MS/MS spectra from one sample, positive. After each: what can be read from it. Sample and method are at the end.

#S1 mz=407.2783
(72.0810, 24)
(145.1011, 14) [C11H13+]
(147.1167, 13) [C11H15+]
(197.1323, 13) [C15H17+]
(199.1480, 11) [C15H19+]
(213.1637, 18) [C16H21+]
(235.1482, 10)
(243.1377, 51)
(245.1533, 13) [C16H21O2+]
(253.1585, 10)
(271.1688, 16)
(307.2411, 45) [C23H31+]
(317.2259, 11) [C24H29+ loss of H10O5]
(335.2363, 37) [C24H31O+ loss of H8O4]
(353.2476, 100) [C24H33O2+ loss of 3 H2O]
(354.2509, 14)
(371.2581, 28) [C24H35O3+ loss of 2 H2O]
(389.2686, 12) [C24H37O4+ loss of H2O]
C24H38O5, seen as [M+H]+. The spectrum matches 3-alpha-7-beta-12-keto, CC(CCC(=O)O)C1CCC2C3C(O)CC4CC(O)CCC4(C)C3CC(=O)C12C (MSI level 2). Stereochemistry is not determined. Elutes at 277 s.

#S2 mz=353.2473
(143.0855, 15) [C11H11+]
(144.1019, 28)
(145.1011, 13) [C11H13+]
(168.0808, 25)
(209.1325, 16) [C16H17+]
(225.1636, 17) [C17H21+]
(227.1428, 11) [C16H19O+]
(235.1480, 46) [C18H19+]
(243.1378, 27) [C16H19O2+]
(245.1533, 23) [C16H21O2+]
(253.1583, 37) [C18H21O+]
(271.1689, 52) [C18H23O2+ loss of C6H10]
(285.1844, 16) [C19H25O2+ loss of C5H8]
(297.1842, 21) [C20H25O2+ loss of C4H8]
(307.2410, 19) [C23H31+ loss of CH2O2]
(317.2260, 28) [C24H29+ loss of 2 H2O]
(335.2365, 42) [C24H31O+ loss of H2O]
(353.2480, 100) [precursor]
Ion formula C24H33O2+; adduct and structure open. Possibly an in-source product of S1. Elutes at 278 s.

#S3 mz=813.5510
(81.0336, 3)
(81.0699, 3)
(147.1171, 6) [C11H15+]
(193.0766, 6)
(243.1376, 28) [C16H19O2+]
(271.1689, 7) [C18H23O2+]
(307.2413, 29) [C23H31+]
(325.2530, 6) [C23H33O+]
(335.2361, 19) [C24H31O+]
(353.2477, 100) [C24H33O2+]
(354.2507, 12)
(371.2580, 42) [C24H35O3+]
(389.2690, 53) [C24H37O4+]
(390.2711, 4)
(407.2405, 4)
(407.2816, 31)
(458.1504, 13)
(644.2469, 11)
Ion formula C48H77O10+; adduct and structure open. Elutes at 279 s.

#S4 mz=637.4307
(71.0494, 44) [C4H7O+]
(73.0286, 36) [C3H5O2+]
(80.0545, 19)
(85.0284, 56) [C4H5O2+]
(87.0441, 25) [C4H7O2+]
(89.0597, 100)
(102.0675, 21)
(133.0859, 52)
(147.1169, 19) [C11H15+]
(161.1326, 26) [C12H17+]
(175.1482, 20) [C13H19+]
(177.1122, 22)
(187.1482, 19) [C14H19+]
(189.1635, 19) [C14H21+]
(231.1744, 25) [C16H23O+]
(419.3322, 19)
(437.3411, 57)
(455.3519, 47) [C30H47O3+]
Likely formula C36H60O9 ([M+H]+, ion C36H61O9+). Elutes at 279 s.

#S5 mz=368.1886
(67.0546, 11) [C5H7+]
(79.0543, 11) [C6H7+]
(91.0542, 14) [C7H7+]
(93.0699, 13) [C7H9+]
(95.0856, 11) [C7H11+]
(98.0059, 100) [C4H4NS+]
(116.0706, 26) [C5H10NO2+]
(117.0696, 11) [C9H9+]
(131.0854, 12) [C10H11+]
(132.0113, 71) [C4H6NO2S+]
(140.0529, 23) [C7H10NS+]
(144.1019, 14) [C7H14NO2+]
(157.0795, 13)
(192.0323, 11) [C6H10NO4S+]
(200.0703, 33) [C12H10NO2+]
(308.1671, 34) [C17H26NO2S+ loss of C2H4O2]
(322.1833, 28) [C18H28NO2S+ loss of CH2O2]
(368.1888, 100) [precursor]
Likely formula C19H29NO4S ([M+H]+, ion C19H30NO4S+). Elutes at 281 s.

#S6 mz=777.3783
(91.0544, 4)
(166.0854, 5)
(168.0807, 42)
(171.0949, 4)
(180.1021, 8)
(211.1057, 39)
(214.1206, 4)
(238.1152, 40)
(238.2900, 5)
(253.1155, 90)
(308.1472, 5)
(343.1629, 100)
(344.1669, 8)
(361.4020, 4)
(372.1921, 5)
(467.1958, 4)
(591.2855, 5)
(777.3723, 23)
Unknown. Elutes at 283 s.

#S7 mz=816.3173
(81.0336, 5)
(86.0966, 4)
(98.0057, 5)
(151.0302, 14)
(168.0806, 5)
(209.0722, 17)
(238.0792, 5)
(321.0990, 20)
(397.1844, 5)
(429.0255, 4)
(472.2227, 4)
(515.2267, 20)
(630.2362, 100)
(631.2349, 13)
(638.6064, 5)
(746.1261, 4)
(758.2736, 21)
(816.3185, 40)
No annotation. Elutes at 284 s.

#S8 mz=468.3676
(81.0700, 21) [C6H9+]
(95.0855, 16) [C7H11+]
(109.1012, 39) [C8H13+]
(145.1011, 36) [C11H13+]
(169.1012, 17) [C13H13+]
(171.1168, 24) [C13H15+]
(197.1322, 13) [C15H17+]
(225.1638, 14) [C17H21+]
(251.1791, 27) [C19H23+]
(253.1947, 21) [C19H25+]
(279.2100, 17)
(297.2205, 34)
(361.2890, 22)
(379.2996, 100) [C27H39O+ loss of H11NO4]
(380.3032, 13)
(397.3101, 91) [C27H41O2+ loss of H9NO3]
(415.3205, 62) [C27H43O3+ loss of 2 H2O + NH3]
(433.3308, 22) [C27H45O4+ loss of H2O + NH3]
Likely formula C27H46O5 ([M+NH4]+, ion C27H50NO5+). Elutes at 286 s.

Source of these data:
Source: Homo sapiens
Instrument: Q Exactive
Run details: method: C18 RP UHPLC positive, Q Exactive; treatment: stored dry (no buffer); material: stool
Study: Neurogerm Core buffer-stored samples.
